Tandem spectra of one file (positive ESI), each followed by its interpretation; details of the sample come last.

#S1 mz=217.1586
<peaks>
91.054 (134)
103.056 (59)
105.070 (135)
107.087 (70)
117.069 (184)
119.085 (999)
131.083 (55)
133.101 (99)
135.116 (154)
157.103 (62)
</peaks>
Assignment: Composition C15H21O+; not identified further. Likely class: Prenol lipids. Confidence 1.00. Retention 4.9 min.
Peaks: 133.101: C10H13+ (C5H8O lost); 119.085: C9H11+ (C6H10O lost); 105.070: C8H9+; 91.054: C7H7+

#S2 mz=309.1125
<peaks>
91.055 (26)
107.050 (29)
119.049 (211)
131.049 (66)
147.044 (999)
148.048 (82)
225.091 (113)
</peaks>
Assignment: Neutral formula C19H16O4 ([M+H]+); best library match Bisdemethoxycurcumin, SMILES c1(C=CC(=O)CC(=O)C=Cc2ccc(O)cc2)ccc(O)cc1. Belongs to Diarylheptanoids. Retention 4.9 min.
Peaks: 225.091: C15H13O2+ (C4H4O2 lost); 147.044: C9H7O2+ coumaroyl acylium; 131.049: C9H7O+; 119.049: C8H7O+ from *C=Cc1ccc(O)cc1; 107.050: C7H7O+; 91.055: C7H7+ benzyl/tropylium

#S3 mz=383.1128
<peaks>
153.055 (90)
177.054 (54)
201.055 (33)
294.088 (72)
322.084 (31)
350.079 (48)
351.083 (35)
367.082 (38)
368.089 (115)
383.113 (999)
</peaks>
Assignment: C21H19O7+; most likely C21H18O7 as [M+H]+. No structure assigned. Confidence 0.94. Retention 5.0 min.
Structure candidates for C21H18O7 [M+H]+, most likely first: 0.47 COc1cc(C=CC2=CC(=O)C(=Cc3cc(O)c(O)c(OC)c3)O2)ccc1O; 0.53 not listed
Peaks: 383.113: precursor; 368.089: C20H16O7+•; 367.082: C20H15O7+ (CH4 lost); 350.079: C20H14O6+•; 322.084: C19H14O5+•; 294.088: C18H14O4+•; 201.055: C12H9O3+; 177.054: C10H9O3+; 153.055: C8H9O3+

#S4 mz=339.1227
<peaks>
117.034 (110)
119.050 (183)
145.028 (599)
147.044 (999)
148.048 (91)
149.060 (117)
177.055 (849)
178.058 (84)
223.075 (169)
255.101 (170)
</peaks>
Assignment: Level 2: Demethoxycurcumin | C20H18O5 | [M+H]+ | C(=CC(=O)CC(=O)C=Cc1ccc(O)c(OC)c1)c1ccc(O)cc1. Retention 5.0 min.
Peaks: 255.101: C16H15O3+ (C4H4O2 lost); 223.075: C15H11O2+; 177.055: C10H9O3+ feruloyl acylium; 149.060: C9H9O2+; 147.044: C9H7O2+ coumaroyl acylium; 145.028: C9H5O2+; 119.050: C8H7O+ from *C=Cc1ccc(O)cc1; 117.034: C8H5O+

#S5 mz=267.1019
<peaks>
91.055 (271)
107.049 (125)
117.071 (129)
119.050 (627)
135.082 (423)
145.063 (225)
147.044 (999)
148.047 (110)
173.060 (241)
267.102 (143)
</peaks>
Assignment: Composition C17H15O3+; not identified further. Confidence 0.98. Retention 5.1 min.
Peaks: 267.102: precursor; 173.060: C11H9O2+ (C6H6O lost); 147.044: C9H7O2+; 119.050: C8H7O+; 117.071: C9H9+; 107.049: C7H7O+; 91.055: C7H7+

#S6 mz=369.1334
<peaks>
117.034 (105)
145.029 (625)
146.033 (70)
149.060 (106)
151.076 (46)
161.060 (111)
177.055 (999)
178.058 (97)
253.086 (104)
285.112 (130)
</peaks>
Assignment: Level 2: curcumin | C21H20O6 | [M+H]+ | COc1cc(C=CC(=O)CC(=O)C=Cc2ccc(O)c(OC)c2)ccc1O Alternative with the same formula: COc1cc(C=CC(=O)C=C(O)C=Cc2ccc(O)c(OC)c2)ccc1O. Class: Phenylpropanoids and polyketides > Diarylheptanoids. Retention 5.1 min.
Peaks: 285.112: C17H17O4+ (C4H4O2 lost); 253.086: C16H13O3+; 177.055: C10H9O3+; 161.060: C10H9O2+; 151.076: C9H11O2+; 149.060: C9H9O2+; 145.029: C9H5O2+; 117.034: C8H5O+

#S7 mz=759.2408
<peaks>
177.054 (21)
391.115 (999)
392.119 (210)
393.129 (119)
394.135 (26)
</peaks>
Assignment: Composition C42H40NaO12+; not identified further. Likely class: Diarylheptanoids. Confidence 0.96. Retention 5.1 min.
Peaks: 393.129: C30H17O+; 391.115: C21H20NaO6+

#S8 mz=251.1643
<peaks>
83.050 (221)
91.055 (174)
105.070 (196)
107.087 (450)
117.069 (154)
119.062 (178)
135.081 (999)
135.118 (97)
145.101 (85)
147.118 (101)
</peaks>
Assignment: Composition C15H23O3+; not identified further. Confidence 1.00. Retention 5.3 min.
Peaks: 145.101: C11H13+; 135.081: C9H11O+; 117.069: C9H9+; 105.070: C8H9+; 91.055: C7H7+; 83.050: C5H7O+

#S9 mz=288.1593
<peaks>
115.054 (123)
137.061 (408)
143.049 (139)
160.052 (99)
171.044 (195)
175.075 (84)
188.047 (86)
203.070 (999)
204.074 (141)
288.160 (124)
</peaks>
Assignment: Composition C17H22NO3+; not identified further. Likely class: Phenols. Confidence 1.00. Retention 5.3 min.
Peaks: 288.160: precursor; 203.070: C12H11O3+ (C5H11N lost); 171.044: C11H7O2+; 143.049: C10H7O+; 137.061: C8H9O2+; 115.054: C9H7+

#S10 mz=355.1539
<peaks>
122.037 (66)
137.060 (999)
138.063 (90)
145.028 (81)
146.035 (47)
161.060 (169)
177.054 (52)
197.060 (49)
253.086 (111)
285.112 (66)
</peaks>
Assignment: Composition C21H23O5+; not identified further. Confidence 0.98. Retention 5.6 min.
Structure candidates for C21H22O5 [M+H]+, most likely first: 0.23 1,7-bis(4-hydroxy-3-methoxyphenyl)hepta-4,6-dien-3-one, COc1cc(C=CC=CC(=O)CCc2ccc(O)c(OC)c2)ccc1O; 0.77 not listed
Peaks: 285.112: C17H17O4+ (C4H6O lost); 253.086: C16H13O3+; 197.060: C13H9O2+; 177.054: C10H9O3+; 161.060: C10H9O2+; 145.028: C9H5O2+; 137.060: C8H9O2+

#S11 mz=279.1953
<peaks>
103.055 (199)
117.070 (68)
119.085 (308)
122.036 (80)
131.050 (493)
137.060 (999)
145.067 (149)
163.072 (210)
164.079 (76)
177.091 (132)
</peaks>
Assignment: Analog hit: 6-Gingerol | CCCCCC(O)CC(=O)CCc1ccc(O)c(OC)c1 | [M+H-H2O]+ | delta +2.0157 | +H2. That gives C17H27O3+. The link is tentative. Retention 5.6 min.
Peaks: 177.091: C11H13O2+; 137.060: C8H9O2+; 131.050: C9H7O+; 119.085: C9H11+; 117.070: C9H9+; 103.055: C8H7+

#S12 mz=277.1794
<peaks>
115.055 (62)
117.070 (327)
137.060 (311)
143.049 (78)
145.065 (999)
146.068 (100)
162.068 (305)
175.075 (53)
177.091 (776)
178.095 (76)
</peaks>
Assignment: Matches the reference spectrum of 6-Gingerol. Formula C17H26O4, ion [M+H-H2O]+, structure CCCCCC(O)CC(=O)CCc1ccc(O)c(OC)c1. Class: Benzenoids / Phenols. Retention 5.7 min.
Peaks: 177.091: C11H13O2+; 175.075: C11H11O2+; 162.068: C10H10O2+•; 145.065: C10H9O+; 143.049: C10H7O+; 137.060: C8H9O2+; 117.070: C9H9+; 115.055: C9H7+

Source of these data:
Source given for the study: food metagenome
MS platform: maXis
Material: Juice_with_coconut
Setting: liquid
Method: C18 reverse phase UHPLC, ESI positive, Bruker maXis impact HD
Extract: ethanol-water (9:1)
Food category: food_source_plant
Study: GFOP - Food - Beverage - Data set 1
Accession: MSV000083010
